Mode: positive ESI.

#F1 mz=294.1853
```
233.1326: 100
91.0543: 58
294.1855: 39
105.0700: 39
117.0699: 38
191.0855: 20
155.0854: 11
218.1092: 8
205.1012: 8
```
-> Composition C20H24NO+; not identified further. Retention time: 7.2 min.
Peaks: 91.0543 C7H7+ | 105.0700 C8H9+ (loss of C12H15NO) | 117.0699 C9H9+ (loss of C11H15NO) | 155.0854 C12H11+ (loss of C8H13NO) | 191.0855 C15H11+ (loss of C5H13NO) | 205.1012 C16H13+ (loss of C4H11NO) | 233.1326 C18H17+ (loss of C2H7NO) | 294.1855 C20H24NO+ (precursor)

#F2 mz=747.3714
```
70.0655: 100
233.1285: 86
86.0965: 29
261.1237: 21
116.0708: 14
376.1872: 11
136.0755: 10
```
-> Composition C39H51N6O9+; not identified further. Retention time: 7.3 min.
Peaks: 70.0655 C4H8N+ | 86.0965 C5H12N+ | 116.0708 C5H10NO2+ | 136.0755 C8H10NO+ | 233.1285 C13H17N2O2+ | 261.1237 C14H17N2O3+ | 376.1872 C19H26N3O5+

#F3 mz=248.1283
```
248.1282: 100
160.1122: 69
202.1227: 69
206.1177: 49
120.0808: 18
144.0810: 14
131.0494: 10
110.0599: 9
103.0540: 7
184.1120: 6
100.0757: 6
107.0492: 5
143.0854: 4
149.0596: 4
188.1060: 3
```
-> C14H18NO3+; most likely C14H17NO3 as [M+H]+. No structure assigned. Retention time: 7.3 min.
Peaks: 100.0757 C5H10NO+ (loss of C9H8O2) | 103.0540 C8H7+ (loss of C6H11NO3) | 107.0492 C7H7O+ (loss of C7H11NO2) | 110.0599 C6H8NO+ (loss of C8H10O2) | 120.0808 C8H10N+ (loss of C6H8O3) | 131.0494 C9H7O+ (loss of C5H11NO2) | 143.0854 C11H11+ (loss of C3H7NO3) | 144.0810 C10H10N+ (loss of C4H8O3) | 149.0596 C9H9O2+ (loss of C5H9NO) | 160.1122 C11H14N+ (loss of C3H4O3) | 184.1120 C13H14N+ (loss of CH2O2 + H2O) | 202.1227 C13H16NO+ (loss of CH2O2) | 206.1177 C12H16NO2+ (loss of C2H2O) | 248.1282 C14H18NO3+ (precursor)
Possible structures for C14H17NO3 [M+H]+ (probability): 2-(4-oxopent-2-en-2-ylamino)-3-phenylpropanoic acid, CC(=O)C=C(C)NC(Cc1ccccc1)C(=O)O: 0.44 | something else: 0.56

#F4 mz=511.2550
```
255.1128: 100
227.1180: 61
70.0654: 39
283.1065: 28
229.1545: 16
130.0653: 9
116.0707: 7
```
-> C27H35N4O6+; most likely C27H34N4O6 as [M+H]+. No structure assigned. Retention time: 7.5 min.
Peaks: 70.0654 C4H8N+ | 116.0707 C5H10NO2+ | 130.0653 C9H8N+ | 227.1180 C14H15N2O+ | 229.1545 C11H21N2O3+ | 255.1128 C15H15N2O2+ | 283.1065 C13H17NO6+•

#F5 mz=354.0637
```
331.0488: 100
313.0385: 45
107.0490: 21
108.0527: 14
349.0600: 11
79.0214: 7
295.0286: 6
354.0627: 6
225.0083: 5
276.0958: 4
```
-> No annotation. Retention time: 7.8 min.

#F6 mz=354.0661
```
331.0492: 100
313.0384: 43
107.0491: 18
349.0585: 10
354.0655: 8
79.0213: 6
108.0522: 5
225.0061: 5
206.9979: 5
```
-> Unassigned. Retention time: 7.8 min.

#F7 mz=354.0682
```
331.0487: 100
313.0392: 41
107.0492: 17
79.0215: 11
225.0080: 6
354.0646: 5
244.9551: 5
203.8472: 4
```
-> Unknown. Retention time: 7.8 min.

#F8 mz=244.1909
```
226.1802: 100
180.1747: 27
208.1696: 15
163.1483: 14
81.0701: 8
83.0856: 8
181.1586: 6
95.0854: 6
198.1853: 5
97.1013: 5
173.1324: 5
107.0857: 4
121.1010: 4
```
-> C13H26NO3+; most likely C13H25NO3 as [M+H]+. No structure assigned. Likely class: Fatty Acyls. Retention time: 8.0 min.
Peaks: 81.0701 C6H9+ (loss of C7H17NO3) | 83.0856 C6H11+ (loss of C7H15NO3) | 95.0854 C7H11+ (loss of C6H15NO3) | 97.1013 C7H13+ (loss of C6H13NO3) | 107.0857 C8H11+ (loss of C5H15NO3) | 121.1010 C9H13+ (loss of C4H13NO3) | 163.1483 C12H19+ (loss of CH7NO3) | 173.1324 C13H17+ (loss of H9NO3) | 180.1747 C12H22N+ (loss of CH2O2 + H2O) | 181.1586 C12H21O+ (loss of CH5NO2) | 198.1853 C12H24NO+ (loss of CH2O2) | 208.1696 C13H22NO+ (loss of 2 H2O) | 226.1802 C13H24NO2+ (loss of H2O)
Possible structures for C13H25NO3 [M+H]+ (probability): 13-amino-13-oxotridecanoic acid, NC(=O)CCCCCCCCCCCC(=O)O (in silico): 0.21 | something else: 0.79

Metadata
MS platform: Q Exactive
Preparation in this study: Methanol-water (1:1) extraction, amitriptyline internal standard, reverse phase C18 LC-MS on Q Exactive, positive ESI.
Sample metadata: treatment: phloretin; method: C18 reverse phase, positive ESI, Q Exactive; medium: diluted BHI; time: 0 h; extract: methanol-water (1:1); run type: medium control; setting: anaerobic
Dataset: Bacteroides thetaiotaomicron
